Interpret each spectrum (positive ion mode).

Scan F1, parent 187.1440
97.1012 146 C7H13+ (loss of C2H6N2O2)
107.0856 202 C8H11+ (loss of CH8N2O2)
124.1123 105 C8H14N+ (loss of CH5NO2)
125.0962 228 C8H13O+ (loss of CH6N2O)
135.0803 200
142.1229 135 C8H16NO+ (loss of CH3NO)
152.1073 88 C9H14NO+ (loss of H2O + NH3)
153.0911 147
170.1176 999 C9H16NO2+ (loss of NH3)
187.1438 116 C9H19N2O2+ (precursor)
Annotation: Composition C9H19N2O2+; not identified further. Elutes at 0.9 min.
Chance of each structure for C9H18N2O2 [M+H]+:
  nonanediamide, NC(=O)CCCCCCCC(N)=O: 0.37
  other: 0.63

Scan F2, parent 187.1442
97.1013 173 C7H13+ (loss of C2H6N2O2)
107.0856 219 C8H11+ (loss of CH8N2O2)
125.0960 247 C8H13O+ (loss of CH6N2O)
127.0390 100
135.0804 196
142.1226 150 C8H16NO+ (loss of CH3NO)
152.1073 97 C9H14NO+ (loss of H2O + NH3)
153.0909 161
155.0339 136
170.1176 999 C9H16NO2+ (loss of NH3)
Annotation: Composition C9H19N2O2+; not identified further. Elutes at 1.3 min.
Chance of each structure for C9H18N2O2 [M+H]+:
  nonanediamide, NC(=O)CCCCCCCC(N)=O: 0.37
  other: 0.63

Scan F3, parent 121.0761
84.9599 51
91.0545 30
93.0449 66 C5H5N2+ (loss of C2H4)
93.0700 54
95.0493 32
104.0495 598 C7H6N+ (loss of NH3)
121.0761 999 C7H9N2+ (precursor)
Annotation: Composition C7H9N2+; not identified further. Class: Benzene and substituted derivatives. Elutes at 0.5 min.

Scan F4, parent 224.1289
120.0812 34 C8H10N+ (loss of C4H8O3)
146.0973 40 C10H12N+ (loss of C2H6O3)
164.1071 748 C10H14NO+ (loss of C2H4O2)
178.0866 89 C10H12NO2+ (loss of C2H6O)
188.1078 38 C12H14NO+ (loss of 2 H2O)
189.1014 36
189.8670 33
206.0822 53
206.1175 115 C12H16NO2+ (loss of H2O)
224.1285 999 C12H18NO3+ (precursor)
Annotation: Composition C12H18NO3+; not identified further. Elutes at 0.6 min.

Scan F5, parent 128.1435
82.0654 34
82.0731 15
83.0857 277 C6H11+ (loss of C2H7N)
84.0446 56
100.0245 22
100.0756 35
105.0032 15
110.0598 18
111.0805 19
128.1434 999 C8H18N+ (precursor)
Annotation: Composition C8H18N+; not identified further. Class: Organonitrogen compounds. Elutes at 0.6 min.

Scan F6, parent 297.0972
75.0444 32
103.0391 54 C4H7O3+ (loss of C10H10O4)
149.0235 999 C8H5O3+ (loss of C6H12O4)
205.0496 58 C11H9O4+ (loss of C3H8O3)
223.0608 55 C11H11O5+ (loss of C3H6O2)
297.0969 160 C14H17O7+ (precursor)
Annotation: Composition C14H17O7+; not identified further. Elutes at 1.9 min.

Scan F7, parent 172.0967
81.0700 86 C6H9+ (loss of C2H5NO3)
84.0810 97
86.0601 108
109.0650 424 C7H9O+ (loss of CH5NO2)
126.0916 122
130.0863 88
137.0598 999 C8H9O2+ (loss of H2O + NH3)
154.0862 249 C8H12NO2+ (loss of H2O)
155.0703 77 C8H11O3+ (loss of NH3)
172.0968 233 C8H14NO3+ (precursor)
Annotation: Composition C8H14NO3+; not identified further. Elutes at 0.5 min.

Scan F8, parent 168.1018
95.0856 204 C7H11+ (loss of C2H3NO2)
105.0700 204 C8H9+ (loss of CH5NO2)
110.0363 143 C6H6O2+•
111.0441 141 C6H7O2+ (loss of C3H7N)
123.0805 999 C8H11O+ (loss of CH3NO)
124.0394 134 C6H6NO2+ (loss of C3H8)
125.0598 538 C7H9O2+ (loss of C2H5N)
151.0393 140
151.0755 853 C9H11O2+ (loss of NH3)
168.1017 305 C9H14NO2+ (precursor)
Annotation: Composition C9H14NO2+; not identified further. Elutes at 0.6 min.

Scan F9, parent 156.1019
83.0857 757 C6H11+ (loss of C2H3NO2)
86.0966 152 C5H12N+ (loss of C3H2O2)
93.0700 303 C7H9+ (loss of CH5NO2)
95.0855 500 C7H11+ (loss of CH3NO2)
110.0965 471 C7H12N+ (loss of CH2O2)
111.0805 731 C7H11O+ (loss of CH3NO)
128.1070 463 C7H14NO+ (loss of CO)
138.0913 713 C8H12NO+ (loss of H2O)
139.0753 500 C8H11O2+ (loss of NH3)
156.1015 999 C8H14NO2+ (precursor)
Annotation: Composition C8H14NO2+; not identified further. Elutes at 1.3 min.

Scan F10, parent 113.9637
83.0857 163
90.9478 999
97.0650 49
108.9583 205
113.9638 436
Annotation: No confident match or formula. Elutes at 0.5 min.

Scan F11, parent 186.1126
79.0545 87 C6H7+ (loss of C3H9NO3)
95.0856 98 C7H11+ (loss of C2H5NO3)
105.0699 205 C8H9+ (loss of CH7NO3)
123.0805 833 C8H11O+ (loss of CH5NO2)
124.1122 152 C8H14N+ (loss of CH2O3)
151.0755 999 C9H11O2+ (loss of H2O + NH3)
168.1021 319 C9H14NO2+ (loss of H2O)
169.1337 84
170.1178 414
186.1126 175 C9H16NO3+ (precursor)
Annotation: Composition C9H16NO3+; not identified further. Elutes at 0.5 min.

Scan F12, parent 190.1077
81.0042 49
116.1071 999 C6H14NO+ (loss of C2H2O3)
148.1200 114
175.7967 60
190.1070 72 C8H16NO4+ (precursor)
Annotation: Composition C8H16NO4+; not identified further. Class: Carboxylic acids and derivatives. Elutes at 0.8 min.

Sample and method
Study organism: Homo sapiens
Instrument: Q Exactive
Setting: house
Material: surface swab
Extract: ethanol
Study: Homechem LCMS data
Keywords: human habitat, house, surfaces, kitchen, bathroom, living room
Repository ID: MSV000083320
